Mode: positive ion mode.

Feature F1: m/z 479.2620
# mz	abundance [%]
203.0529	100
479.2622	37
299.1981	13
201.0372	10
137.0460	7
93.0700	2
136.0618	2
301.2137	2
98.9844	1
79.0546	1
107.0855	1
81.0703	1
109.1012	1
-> Likely formula C24H40O8 ([M+Na]+, ion C24H40NaO8+). Confidence 0.99. tR 618 s.
Peak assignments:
m/z 479.2622 C24H40NaO8+ (precursor)
m/z 299.1981 C18H28NaO2+ loss of C6H12O6
m/z 203.0529 C6H12NaO6+
m/z 201.0372 C6H10NaO6+

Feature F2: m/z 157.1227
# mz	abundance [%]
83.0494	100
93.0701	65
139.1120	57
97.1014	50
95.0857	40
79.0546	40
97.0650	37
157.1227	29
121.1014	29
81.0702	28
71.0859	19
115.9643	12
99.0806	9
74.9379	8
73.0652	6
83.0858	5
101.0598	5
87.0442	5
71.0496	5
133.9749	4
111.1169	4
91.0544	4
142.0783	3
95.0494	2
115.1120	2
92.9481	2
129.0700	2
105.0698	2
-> Likely formula C9H16O2 ([M+H]+, ion C9H17O2+). Likely class: Lactones. Confidence 0.98. tR 614 s.
Structure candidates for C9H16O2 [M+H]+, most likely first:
Delta-nonalactone, CCCCC1CCCC(=O)O1: 0.34
-Nonanolactone, CCCCCC1CCC(=O)O1: 0.08
4-Oxononanal, CCCCCC(=O)CCC=O: 0.03
not listed: 0.55
Peak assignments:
m/z 157.1227 C9H17O2+ (precursor)
m/z 139.1120 C9H15O+ loss of H2O
m/z 121.1014 C9H13+ loss of 2 H2O
m/z 111.1169 C8H15+ loss of CH2O2
m/z 101.0598 C5H9O2+ loss of C4H8
m/z 99.0806 C6H11O+ loss of C3H6O
m/z 97.1014 C7H13+ loss of C2H4O2
m/z 97.0650 C6H9O+ loss of C3H8O
m/z 95.0857 C7H11+ loss of C2H6O2
m/z 93.0701 C7H9+ loss of C2H8O2
m/z 87.0442 C4H7O2+ loss of C5H10
m/z 83.0858 C6H11+ loss of C3H6O2
m/z 83.0494 C5H7O+ loss of C4H10O
m/z 81.0702 C6H9+ loss of C3H8O2
m/z 79.0546 C6H7+ loss of C3H10O2
m/z 73.0652 C4H9O+ loss of C5H8O
m/z 71.0859 C5H11+ loss of C4H6O2
m/z 71.0496 C4H7O+ loss of C5H10O

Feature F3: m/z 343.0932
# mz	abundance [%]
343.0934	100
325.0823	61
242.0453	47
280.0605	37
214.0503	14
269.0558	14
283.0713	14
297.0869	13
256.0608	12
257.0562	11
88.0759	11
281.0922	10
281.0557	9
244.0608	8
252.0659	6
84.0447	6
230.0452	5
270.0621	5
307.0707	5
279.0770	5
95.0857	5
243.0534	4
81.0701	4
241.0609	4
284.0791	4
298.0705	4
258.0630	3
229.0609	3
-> Likely formula C17H14N2O6 ([M+H]+, ion C17H15N2O6+). Confidence 0.89. tR 610 s.
Peak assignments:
m/z 343.0934 C17H15N2O6+ (precursor)
m/z 325.0823 C17H13N2O5+ loss of H2O
m/z 307.0707 C17H11N2O4+ loss of 2 H2O
m/z 298.0705 C16H12NO5+ loss of CH3NO
m/z 297.0869 C16H13N2O4+ loss of CH2O2
m/z 283.0713 C15H11N2O4+ loss of C2H4O2
m/z 281.0922 C16H13N2O3+ loss of CH2O3
m/z 281.0557 C15H9N2O4+ loss of C2H6O2
m/z 280.0605 C16H10NO4+ loss of CH5NO2
m/z 279.0770 C16H11N2O3+ loss of CH2O2 + H2O
m/z 269.0558 C14H9N2O4+ loss of C3H6O2
m/z 257.0562 C13H9N2O4+ loss of C4H6O2
m/z 256.0608 C14H10NO4+ loss of C3H5NO2
m/z 252.0659 C15H10NO3+ loss of C2H5NO3
m/z 244.0608 C13H10NO4+ loss of C4H5NO2
m/z 242.0453 C13H8NO4+ loss of C4H7NO2
m/z 241.0609 C13H9N2O3+ loss of C4H6O3
m/z 230.0452 C12H8NO4+ loss of C5H7NO2
m/z 229.0609 C12H9N2O3+ loss of C5H6O3
m/z 214.0503 C12H8NO3+ loss of C5H7NO3
m/z 84.0447 C4H6NO+
m/z 81.0701 C6H9+

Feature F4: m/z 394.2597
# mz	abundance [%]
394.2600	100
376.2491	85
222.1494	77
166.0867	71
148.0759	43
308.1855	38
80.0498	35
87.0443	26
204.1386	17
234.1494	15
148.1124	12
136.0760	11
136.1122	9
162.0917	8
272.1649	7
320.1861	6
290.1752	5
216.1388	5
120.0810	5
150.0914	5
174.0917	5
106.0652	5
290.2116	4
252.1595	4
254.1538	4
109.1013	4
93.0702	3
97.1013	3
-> The ion is C22H36NO5+. Confidence 0.97. tR 618 s.
Peak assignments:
m/z 394.2600 C22H36NO5+ (precursor)
m/z 376.2491 C22H34NO4+ loss of H2O
m/z 320.1861 C18H26NO4+ loss of C4H10O
m/z 308.1855 C17H26NO4+ loss of C5H10O
m/z 290.2116 C18H28NO2+ loss of C4H8O3
m/z 290.1752 C17H24NO3+ loss of C5H12O2
m/z 252.1595 C14H22NO3+ loss of C8H14O2
m/z 234.1494 C14H20NO2+ loss of C8H16O3
m/z 222.1494 C13H20NO2+ loss of C9H16O3
m/z 216.1388 C14H18NO+ loss of C8H18O4
m/z 204.1386 C13H18NO+ loss of C9H18O4
m/z 174.0917 C11H12NO+
m/z 166.0867 C9H12NO2+
m/z 162.0917 C10H12NO+
m/z 150.0914 C9H12NO+
m/z 148.1124 C10H14N+
m/z 148.0759 C9H10NO+
m/z 136.1122 C9H14N+
m/z 136.0760 C8H10NO+
m/z 120.0810 C8H10N+
m/z 109.1013 C8H13+
m/z 106.0652 C7H8N+
m/z 97.1013 C7H13+
m/z 93.0702 C7H9+
m/z 87.0443 C4H7O2+
m/z 80.0498 C5H6N+

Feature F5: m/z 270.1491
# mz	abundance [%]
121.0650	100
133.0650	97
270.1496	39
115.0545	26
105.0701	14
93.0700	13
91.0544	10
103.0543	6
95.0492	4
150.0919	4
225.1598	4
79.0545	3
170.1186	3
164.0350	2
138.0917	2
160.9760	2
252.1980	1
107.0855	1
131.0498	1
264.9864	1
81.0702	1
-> The ion is C17H20NO2+. Confidence 0.99. tR 611 s.
Peak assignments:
m/z 270.1496 C17H20NO2+ (precursor)
m/z 150.0919 C9H12NO+ loss of C8H8O
m/z 133.0650 C9H9O+ loss of C8H11NO
m/z 121.0650 C8H9O+ loss of C9H11NO
m/z 115.0545 C9H7+ loss of C8H13NO2
m/z 105.0701 C8H9+ loss of C9H11NO2
m/z 103.0543 C8H7+ loss of C9H13NO2
m/z 95.0492 C6H7O+ loss of C11H13NO
m/z 93.0700 C7H9+ loss of C10H11NO2
m/z 91.0544 C7H7+ loss of C10H13NO2

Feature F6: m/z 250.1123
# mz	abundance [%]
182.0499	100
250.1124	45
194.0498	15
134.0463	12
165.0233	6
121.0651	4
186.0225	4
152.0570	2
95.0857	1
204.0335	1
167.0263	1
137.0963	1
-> Likely formula C11H15N5S ([M+H]+, ion C11H16N5S+). Likely class: Imidazopyrimidines. Confidence 0.96. tR 616 s.
Structure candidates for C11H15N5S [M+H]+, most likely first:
N-(3-methylbut-2-enyl)-2-methylsulfanyl-7H-purin-6-amine, CSc1nc(NCC=C(C)C)c2[nH]cnc2n1: 0.34
not listed: 0.66
Peak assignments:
m/z 250.1124 C11H16N5S+ (precursor)
m/z 194.0498 C7H8N5S+ loss of C4H8
m/z 182.0499 C6H8N5S+ loss of C5H8
m/z 165.0233 C6H5N4S+ loss of C5H11N
m/z 134.0463 C5H4N5+ loss of C6H12S

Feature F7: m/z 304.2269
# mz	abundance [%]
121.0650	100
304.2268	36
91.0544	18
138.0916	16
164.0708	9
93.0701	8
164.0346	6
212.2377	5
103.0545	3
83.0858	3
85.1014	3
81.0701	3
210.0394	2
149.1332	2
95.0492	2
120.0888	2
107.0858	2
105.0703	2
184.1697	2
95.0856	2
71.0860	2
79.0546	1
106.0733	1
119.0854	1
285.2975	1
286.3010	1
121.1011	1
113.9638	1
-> The ion is C19H30NO2+. Confidence 1.00. tR 620 s.
Peak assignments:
m/z 304.2268 C19H30NO2+ (precursor)
m/z 164.0708 C9H10NO2+ loss of C10H20
m/z 138.0916 C8H12NO+ loss of C11H18O
m/z 121.0650 C8H9O+ loss of C11H21NO
m/z 93.0701 C7H9+
m/z 91.0544 C7H7+

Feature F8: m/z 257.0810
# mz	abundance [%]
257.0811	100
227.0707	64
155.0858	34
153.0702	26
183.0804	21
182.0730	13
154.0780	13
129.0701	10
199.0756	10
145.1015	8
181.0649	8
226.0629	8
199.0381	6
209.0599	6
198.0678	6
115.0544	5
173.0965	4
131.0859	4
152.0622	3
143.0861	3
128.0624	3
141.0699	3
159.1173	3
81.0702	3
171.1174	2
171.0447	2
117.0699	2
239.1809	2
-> The ion is C15H13O4+. Confidence 0.99. tR 619 s.
Peak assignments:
m/z 257.0811 C15H13O4+ (precursor)
m/z 227.0707 C14H11O3+ loss of CH2O
m/z 226.0629 C14H10O3+•
m/z 209.0599 C14H9O2+ loss of CH4O2
m/z 199.0756 C13H11O2+ loss of C2H2O2
m/z 183.0804 C13H11O+ loss of C2H2O3
m/z 182.0730 C13H10O+•
m/z 181.0649 C13H9O+ loss of C2H4O3
m/z 173.0965 C12H13O+ loss of C3O3
m/z 155.0858 C12H11+ loss of C3H2O4
m/z 154.0780 C12H10+•
m/z 153.0702 C12H9+ loss of C3H4O4
m/z 143.0861 C11H11+ loss of C4H2O4
m/z 141.0699 C11H9+ loss of C4H4O4
m/z 129.0701 C10H9+ loss of C5H4O4
m/z 115.0544 C9H7+ loss of C6H6O4

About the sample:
Source: Solanum lycopersicum
Acquired on: Q Exactive
Method: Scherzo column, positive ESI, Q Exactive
Extract: methanol-water (1:1)
Material: Endocarp
Data set: Tomato Endophyte Positive Mode
Repository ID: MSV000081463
